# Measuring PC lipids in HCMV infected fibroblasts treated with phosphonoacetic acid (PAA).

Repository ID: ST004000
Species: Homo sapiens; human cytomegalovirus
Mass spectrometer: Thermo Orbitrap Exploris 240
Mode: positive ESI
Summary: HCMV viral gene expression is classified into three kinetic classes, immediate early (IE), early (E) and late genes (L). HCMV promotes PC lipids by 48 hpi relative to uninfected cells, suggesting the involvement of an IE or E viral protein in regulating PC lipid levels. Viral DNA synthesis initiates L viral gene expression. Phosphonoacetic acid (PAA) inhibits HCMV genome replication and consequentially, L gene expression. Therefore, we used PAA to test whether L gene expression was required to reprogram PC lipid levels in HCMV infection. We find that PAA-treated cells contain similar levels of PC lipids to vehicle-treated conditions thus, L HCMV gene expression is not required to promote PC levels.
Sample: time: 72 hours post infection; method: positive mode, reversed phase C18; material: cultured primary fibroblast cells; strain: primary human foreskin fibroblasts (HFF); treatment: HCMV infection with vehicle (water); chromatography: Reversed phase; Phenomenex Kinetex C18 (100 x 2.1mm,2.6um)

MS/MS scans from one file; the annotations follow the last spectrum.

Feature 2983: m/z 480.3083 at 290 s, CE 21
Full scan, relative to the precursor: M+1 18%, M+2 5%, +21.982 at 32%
62.060 9 C2H8NO+
88.112 6 C5H14N+
104.107 4
155.010 3
179.175 3
265.253 3
339.289 100 C21H39O3+
462.298 10 C23H45NO6P+ loss of H2O
480.308 72 C23H47NO7P+ precursor
Feature 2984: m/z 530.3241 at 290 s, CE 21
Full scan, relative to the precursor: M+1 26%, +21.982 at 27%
203.085 12 C16H11+
389.305 100 C25H41O3+
530.324 47 C27H49NO7P+ precursor
Feature 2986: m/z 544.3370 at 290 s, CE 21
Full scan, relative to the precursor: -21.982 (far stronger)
59.944 3
76.940 3
79.959 3
86.097 5 C5H12N+
104.107 23 C5H14NO+
146.974 3
146.981 8 C2H5NaO4P+
184.073 9
224.830 3
227.083 4
319.392 3
328.098 3
344.015 3
363.707 4
391.777 3
391.917 3
485.264 61 C23H43NaO7P+ loss of C3H9N
544.337 100 C26H52NNaO7P+ precursor
Feature 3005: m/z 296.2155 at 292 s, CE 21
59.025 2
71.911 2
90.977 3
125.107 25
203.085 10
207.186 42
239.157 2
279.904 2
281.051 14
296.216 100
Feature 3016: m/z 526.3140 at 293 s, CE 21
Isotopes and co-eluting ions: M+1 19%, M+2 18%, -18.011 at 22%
60.912 7
66.001 6
88.039 17
89.060 31
106.050 23 C3H8NO3+
133.086 27 C6H13O3+
155.010 15 C3H8O5P+
159.963 6
177.112 10 C8H17O4+
327.200 28
341.305 100 C21H41O3+
354.300 14 C21H40NO3+
408.093 6
421.271 21 C21H42O6P+
425.434 6
508.302 18
509.400 7
526.318 70 C24H49NO9P+ precursor

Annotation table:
2983 (480.3083): lysophosphatidylethanolamine; LPE 18:1; C23H46NO7P; [M+H]+.
2984 (530.3241): Lipid: LPE 22:4 (C27H48NO7P, [M+H]+).
2986 (544.3370): C26H52NNaO7P+; most likely C26H52NO7P as [M+Na]+. No structure assigned. Confidence 0.94.
3005 (296.2155): No confident match or formula.
3016 (526.3140): [M+H]+ of C24H48NO9P. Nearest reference: LPS 18:0; the fit is partial.
